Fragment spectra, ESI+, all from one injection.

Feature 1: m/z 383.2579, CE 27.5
67.0551 73 C5H7+
91.0549 57 C7H7+
93.0704 100 C7H9+
105.0703 89 C8H9+
107.0859 51 C8H11+
109.1015 48 C8H13+
119.0858 61 C9H11+
165.0914 54 C10H13O2+
221.1537 84 C14H21O2+
383.2583 85 precursor
Assignment: Ion C25H35O3+, likely [M+H]+ of C25H34O3; structure open. (p = 0.74).
Ranked candidates for C25H34O3 [M+H]+: 5,6-epoxy-3-hydroxy-5,6-dihydro-12'-apo-beta-caroten-12'-al, CC(C=O)=CC=CC=C(C)C=CC=C(C)C=CC12OC1(C)CC(O)CC2(C)C, p=0.25; CC(C=O)=CC=CC=C(C)C=CC=C(C)C=C=C1C(C)(C)CC(O)CC1(C)O, p=0.04; CC(C=CC=C(C)C=CC1=C(C)C(=O)C(O)CC1(C)C)=CC=CC=C(C)CO (in silico), p=0.03; none of these, p=0.68

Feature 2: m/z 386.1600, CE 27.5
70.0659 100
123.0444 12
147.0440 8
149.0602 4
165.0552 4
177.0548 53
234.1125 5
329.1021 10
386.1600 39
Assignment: No annotation.

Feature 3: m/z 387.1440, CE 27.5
123.0444 8 C7H7O2+
139.0391 100 C7H7O3+
149.0601 7 C9H9O2+
161.0595 7 C10H9O2+
163.0392 29 C9H7O3+
175.0757 8 C11H11O2+
189.0910 8 C12H13O2+
191.1066 5 C12H15O2+
201.0907 5 C13H13O2+
219.1018 23 C13H15O3+
Assignment: Ion C21H23O7+, likely [M+H]+ of C21H22O7; structure open. (p = 0.73).

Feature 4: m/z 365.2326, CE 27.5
55.0552 29 C4H7+
67.0551 34 C5H7+
69.0708 61 C5H9+
79.0550 25 C6H7+
81.0706 25 C6H9+
91.0549 17 C7H7+
97.1018 16 C7H13+
223.1331 26 C13H19O3+
291.1956 100 C18H27O3+ (loss of C3H6O2)
365.2325 27 precursor
Assignment: Composition C21H33O5+; not identified further. (p = 0.99).

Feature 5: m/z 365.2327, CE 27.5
67.0551 61 C5H7+
79.0550 81 C6H7+
81.0706 78 C6H9+
91.0549 100 C7H7+
93.0705 69 C7H9+
105.0704 88 C8H9+
119.0860 53 C9H11+
131.0858 88 C10H11+
143.0857 81 C11H11+
145.1014 94 C11H13+
Assignment: Composition C21H33O5+; not identified further. (p = 1.00).

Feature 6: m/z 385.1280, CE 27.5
81.0706 6 C6H9+
123.0443 100 C7H7O2+
139.0391 7 C7H7O3+
165.0184 20 C8H5O4+
183.0290 7 C8H7O5+
207.1016 7 C12H15O3+
233.0808 16 C13H13O4+
249.0757 9 C13H13O5+
339.1226 20 C20H19O5+ (loss of CH2O2)
367.1176 11 C21H19O6+ (loss of H2O)
Assignment: Composition C21H21O7+; not identified further. (p = 0.98).

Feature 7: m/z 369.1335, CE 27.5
123.0446 17 C7H7O2+
139.0391 100 C7H7O3+
149.0597 9 C9H9O2+
161.0597 13 C10H9O2+
163.0392 48 C9H7O3+
191.1076 9 C12H15O2+
201.0912 13 C13H13O2+
219.1017 33 C13H15O3+
351.1230 15 C21H19O5+ (loss of H2O)
369.1349 15 precursor
Assignment: Composition C21H21O6+; not identified further. (p = 0.99).

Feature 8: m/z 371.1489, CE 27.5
81.0706 18 C6H9+
119.0495 33 C8H7O+
123.0443 100 C7H7O2+
147.0441 79 C9H7O2+
149.0599 19 C9H9O2+
151.0391 83 C8H7O3+
165.0548 37 C9H9O3+
219.1016 68 C13H15O3+
303.0863 19 C16H15O6+ (loss of C5H8)
371.1492 16 precursor
Assignment: Composition C21H23O6+; not identified further. Likely class: Flavonoids. (p = 0.99).

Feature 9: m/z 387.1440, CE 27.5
69.0707 3
79.0549 5 C6H7+
97.0654 31 C6H9O+
123.0444 22 C7H7O2+
139.0391 100 C7H7O3+
161.0602 4 C10H9O2+
163.0390 7 C9H7O3+
201.0912 11 C13H13O2+
219.1017 39 C13H15O3+
369.1341 5 C21H21O6+ (loss of H2O)
Assignment: Ion C21H23O7+, likely [M+H]+ of C21H22O7; structure open. (p = 0.86).

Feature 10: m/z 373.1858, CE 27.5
57.0344 27 C3H5O+
67.0551 81 C5H7+
69.0344 51 C4H5O+
81.0342 53 C5H5O+
83.0498 19 C5H7O+
97.0291 27 C5H5O2+
109.1017 76 C8H13+
127.0392 25 C6H7O3+
173.1176 50 C9H17O3+
373.1861 100 precursor
Assignment: Composition C18H29O8+; not identified further. (p = 0.96).

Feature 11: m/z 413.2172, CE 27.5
67.0551 48 C5H7+
69.0343 53 C4H5O+
79.0550 28 C6H7+
81.0342 74 C5H5O+
81.0706 70 C6H9+
93.0705 38 C7H9+
97.0290 42 C5H5O2+
149.1328 28 C11H17+
195.1384 29 C12H19O2+
413.2176 100 precursor
Assignment: Composition C21H33O8+; not identified further. (p = 0.96).

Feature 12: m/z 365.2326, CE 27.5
55.0552 34 C4H7+
67.0551 52 C5H7+
69.0707 39 C5H9+
79.0550 51 C6H7+
81.0706 48 C6H9+
91.0549 38 C7H7+
93.0704 38 C7H9+
133.1014 36 C10H13+
291.1959 100 C18H27O3+ (loss of C3H6O2)
365.2329 65 precursor
Assignment: Composition C21H33O5+; not identified further. (p = 0.99).

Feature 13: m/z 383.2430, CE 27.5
55.0552 21 C4H7+
67.0551 100 C5H7+
79.0548 20 C6H7+
81.0706 39 C6H9+
91.0549 26 C7H7+
93.0704 21 C7H9+
109.1016 74 C8H13+
291.1955 35 C18H27O3+ (loss of C3H8O3)
365.2329 28 C21H33O5+ (loss of H2O)
383.2430 25 precursor
Assignment: Composition C21H35O6+; not identified further. (p = 1.00).

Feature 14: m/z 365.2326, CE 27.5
57.0344 53 C3H5O+
67.0551 52 C5H7+
79.0550 29 C6H7+
85.0655 39 C5H9O+
93.0705 25 C7H9+
95.0497 58 C6H7O+
109.0652 52 C7H9O+
113.0601 100 C6H9O2+
135.0806 33 C9H11O+
291.1956 49 C18H27O3+ (loss of C3H6O2)
Assignment: Composition C21H33O5+; not identified further. (p = 0.99).

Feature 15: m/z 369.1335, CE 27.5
123.0443 13 C7H7O2+
139.0391 100 C7H7O3+
163.0391 33 C9H7O3+
201.0912 10 C13H13O2+
219.1017 16 C13H15O3+
243.1019 8 C15H15O3+
295.0605 11 C17H11O5+ (loss of C4H10O)
313.0707 19 C17H13O6+ (loss of C4H8)
351.1230 12 C21H19O5+ (loss of H2O)
369.1340 14 precursor
Assignment: Ion C21H21O6+, likely [M+H]+ of C21H20O6; structure open. (p = 0.80).

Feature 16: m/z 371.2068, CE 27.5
81.0705 15 C6H9+
85.0291 31 C4H5O2+
97.0654 38 C6H9O+
107.0860 17 C8H11+
109.0653 100 C7H9O+
109.1016 52 C8H13+
121.1016 15 C9H13+
133.1015 29 C10H13+
135.0807 24 C9H11O+
191.1432 61 C13H19O+
Assignment: Composition C19H31O7+; not identified further. (p = 1.00).

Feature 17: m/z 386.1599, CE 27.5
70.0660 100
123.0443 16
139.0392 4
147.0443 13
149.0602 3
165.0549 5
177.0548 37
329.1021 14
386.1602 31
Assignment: Unassigned.

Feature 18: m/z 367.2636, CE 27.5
67.0551 93 C5H7+
81.0706 100 C6H9+
91.0549 70 C7H7+
93.0705 91 C7H9+
95.0861 75 C7H11+
105.0704 97 C8H9+
107.0860 69 C8H11+
119.0860 96 C9H11+
133.1013 73 C10H13+
145.1013 63 C11H13+
Assignment: Composition C25H35O2+; not identified further. Likely class: Prenol lipids. (p = 0.99).
Ranked candidates: CC(C=O)=CC=CC=C(C)C=CC=C(C)C=CC1C(C)=CC(O)CC1(C)C as [M+H]+, p=0.19; CC(C=O)=CC=CC=C(C)C=CC=C(C)C=CC1(O)C(C)(C)CCCC1(C)O as [M+H-H2O]+, p=0.08; none of these, p=0.73

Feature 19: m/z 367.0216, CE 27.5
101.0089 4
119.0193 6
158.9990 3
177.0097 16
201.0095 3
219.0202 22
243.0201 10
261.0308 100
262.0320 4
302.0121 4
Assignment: Unassigned.

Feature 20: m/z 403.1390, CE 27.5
119.0495 8 C8H7O+
123.0444 100 C7H7O2+
139.0391 8 C7H7O3+
147.0442 28 C9H7O2+
165.0549 20 C9H9O3+
205.0860 9 C12H13O3+
233.0811 51 C13H13O4+
245.0809 8 C14H13O4+
367.1172 10 C21H19O6+ (loss of 2 H2O)
385.1286 21 C21H21O7+ (loss of H2O)
Assignment: Composition C21H23O8+; not identified further. (p = 1.00).

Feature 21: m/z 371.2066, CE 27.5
55.0552 32 C4H7+
69.0344 41 C4H5O+
83.0498 56 C5H7O+
83.0862 37 C6H11+
85.0291 58 C4H5O2+
97.0290 29 C5H5O2+
151.1118 41 C10H15O+
167.1432 40 C11H19O+
181.1224 46 C11H17O2+
209.1537 100 C13H21O2+
Assignment: Composition C19H31O7+; not identified further. (p = 0.99).

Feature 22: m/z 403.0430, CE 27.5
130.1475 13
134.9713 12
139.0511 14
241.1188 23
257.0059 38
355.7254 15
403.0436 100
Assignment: No confident match or formula.

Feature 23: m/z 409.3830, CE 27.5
67.0551 31 C5H7+
69.0707 49 C5H9+
81.0706 71 C6H9+
95.0861 71 C7H11+
107.0859 41 C8H11+
109.1015 49 C8H13+
119.0859 29 C9H11+
121.1014 36 C9H13+
123.1171 28 C9H15+
409.3829 100 precursor
Assignment: Composition C30H49+; not identified further. (p = 1.00).

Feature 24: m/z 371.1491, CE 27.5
119.0495 23 C8H7O+
123.0443 100 C7H7O2+
147.0442 73 C9H7O2+
149.0598 35 C9H9O2+
151.0391 66 C8H7O3+
161.0600 15 C10H9O2+
165.0548 42 C9H9O3+
207.0651 13 C11H11O4+
219.1017 68 C13H15O3+
371.1492 48 precursor
Assignment: Composition C21H23O6+; not identified further. Likely class: Flavonoids. (p = 0.99).

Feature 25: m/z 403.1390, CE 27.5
109.0654 8 C7H9O+
119.0495 11 C8H7O+
123.0443 100 C7H7O2+
147.0442 31 C9H7O2+
163.0754 8 C10H11O2+
165.0549 21 C9H9O3+
205.0860 13 C12H13O3+
233.0810 56 C13H13O4+
367.1174 10 C21H19O6+ (loss of 2 H2O)
385.1285 33 C21H21O7+ (loss of H2O)
Assignment: Composition C21H23O8+; not identified further. (p = 1.00).

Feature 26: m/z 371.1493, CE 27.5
81.0707 17 C6H9+
91.0549 44 C7H7+
119.0496 25 C8H7O+
123.0445 98 C7H7O2+
147.0443 66 C9H7O2+
151.0392 100 C8H7O3+
165.0550 38 C9H9O3+
219.1018 76 C13H15O3+
303.0866 18 C16H15O6+ (loss of C5H8)
371.1497 19 precursor
Assignment: Composition C21H23O6+; not identified further. Likely class: Flavonoids. (p = 0.99).

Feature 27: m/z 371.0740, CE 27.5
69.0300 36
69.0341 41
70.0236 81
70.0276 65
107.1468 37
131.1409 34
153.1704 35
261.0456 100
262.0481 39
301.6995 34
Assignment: No confident match or formula.

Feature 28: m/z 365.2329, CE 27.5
55.0551 36 C4H7+
67.0551 50 C5H7+
69.0708 45 C5H9+
79.0550 40 C6H7+
81.0706 40 C6H9+
91.0548 31 C7H7+
93.0705 31 C7H9+
223.1330 27 C13H19O3+
291.1957 100 C18H27O3+ (loss of C3H6O2)
365.2336 39 precursor
Assignment: Composition C21H33O5+; not identified further. (p = 0.99).

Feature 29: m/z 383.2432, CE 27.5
55.0552 59 C4H7+
67.0551 85 C5H7+
79.0550 73 C6H7+
81.0707 100 C6H9+
93.0705 49 C7H9+
97.0654 53 C6H9O+
109.1017 43 C8H13+
125.0964 47 C8H13O+
189.1124 50 C9H17O4+
291.1954 47 C18H27O3+ (loss of C3H8O3)
Assignment: Composition C21H35O6+; not identified further. (p = 1.00).

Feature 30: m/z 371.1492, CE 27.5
81.0706 14 C6H9+
119.0495 20 C8H7O+
123.0443 86 C7H7O2+
147.0442 54 C9H7O2+
151.0391 100 C8H7O3+
165.0549 32 C9H9O3+
177.0549 11 C10H9O3+
219.1017 77 C13H15O3+
303.0865 14 C16H15O6+ (loss of C5H8)
371.1489 19 precursor
Assignment: Composition C21H23O6+; not identified further. Likely class: Flavonoids. (p = 0.99).

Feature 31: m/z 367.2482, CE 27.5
55.0551 26 C4H7+
67.0551 28 C5H7+
69.0707 26 C5H9+
71.0863 39 C5H11+
79.0549 28 C6H7+
81.0706 32 C6H9+
93.0704 19 C7H9+
99.0810 26 C6H11O+
293.2113 100 C18H29O3+ (loss of C3H6O2)
367.2496 29 precursor
Assignment: Composition C21H35O5+; not identified further. (p = 0.96).

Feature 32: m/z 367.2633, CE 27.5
81.0706 57 C6H9+
91.0548 59 C7H7+
93.0705 74 C7H9+
95.0861 60 C7H11+
105.0704 100 C8H9+
107.0860 67 C8H11+
119.0859 89 C9H11+
131.0857 54 C10H11+
133.1013 57 C10H13+
145.1013 64 C11H13+
Assignment: Composition C25H35O2+; not identified further. Likely class: Prenol lipids. (p = 0.99).
Ranked candidates: CC(C=O)=CC=CC=C(C)C=CC=C(C)C=CC1C(C)=CC(O)CC1(C)C as [M+H]+, p=0.19; CC(C=O)=CC=CC=C(C)C=CC=C(C)C=CC1(O)C(C)(C)CCCC1(C)O as [M+H-H2O]+, p=0.08; none of these, p=0.73

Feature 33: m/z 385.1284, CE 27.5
123.0444 100 C7H7O2+
149.0236 52 C8H5O3+
165.0185 63 C8H5O4+
193.0497 41 C10H9O4+
233.0811 85 C13H13O4+
275.0917 28 C15H15O5+
311.1276 28 C19H19O4+ (loss of C2H2O3)
339.1230 85 C20H19O5+ (loss of CH2O2)
367.1180 28 C21H19O6+ (loss of H2O)
385.1302 24 precursor
Assignment: Composition C21H21O7+; not identified further. (p = 1.00).

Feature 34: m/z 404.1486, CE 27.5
58.9959 19 C2H3S+
76.0223 100 C2H6NS+
84.0451 33 C4H6NO+
97.0654 95 C6H9O+
116.0169 26 C4H6NOS+
130.0500 22 C5H8NO3+
162.0221 50 C5H8NO3S+
179.0487 76
233.0592 21 C8H13N2O4S+
308.0908 27 C10H18N3O6S+ (loss of C6H8O)
Assignment: Ion C16H26N3O7S+, likely [M+H]+ of C16H25N3O7S; structure open. Likely class: Carboxylic acids and derivatives. (p = 0.93).

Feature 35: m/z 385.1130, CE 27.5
103.0546 9 C8H7+
105.0704 65 C8H9+
115.0548 15 C9H7+
133.0650 62 C9H9O+
161.0600 100 C10H9O2+
167.0704 29 C9H11O3+
193.0863 64 C11H13O3+
251.0914 23 C13H15O5+
253.0762 11
261.0760 10 C14H13O5+
Assignment: Ion C17H21O10+, likely [M+H]+ of C17H20O10; structure open. (p = 0.94).

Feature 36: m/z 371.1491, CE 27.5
81.0706 16 C6H9+
95.0497 15 C6H7O+
119.0495 21 C8H7O+
123.0443 93 C7H7O2+
147.0441 60 C9H7O2+
151.0390 100 C8H7O3+
165.0548 34 C9H9O3+
219.1016 78 C13H15O3+
303.0862 16 C16H15O6+ (loss of C5H8)
371.1487 22 precursor
Assignment: Composition C21H23O6+; not identified further. Likely class: Flavonoids. (p = 0.99).

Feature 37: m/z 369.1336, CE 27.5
123.0444 13 C7H7O2+
139.0391 100 C7H7O3+
161.0600 13 C10H9O2+
163.0392 32 C9H7O3+
189.0549 15 C11H9O3+
219.1016 16 C13H15O3+
295.0597 12 C17H11O5+ (loss of C4H10O)
309.0757 13 C18H13O5+ (loss of C3H8O)
351.1231 26 C21H19O5+ (loss of H2O)
369.1337 48 precursor
Assignment: Composition C21H21O6+; not identified further. (p = 0.99).

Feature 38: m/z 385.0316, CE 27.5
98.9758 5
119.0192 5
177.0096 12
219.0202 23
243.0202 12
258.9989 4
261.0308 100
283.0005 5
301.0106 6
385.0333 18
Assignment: No annotation.

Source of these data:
Study organism: Saraca dives
MS platform: Q Exactive
Study: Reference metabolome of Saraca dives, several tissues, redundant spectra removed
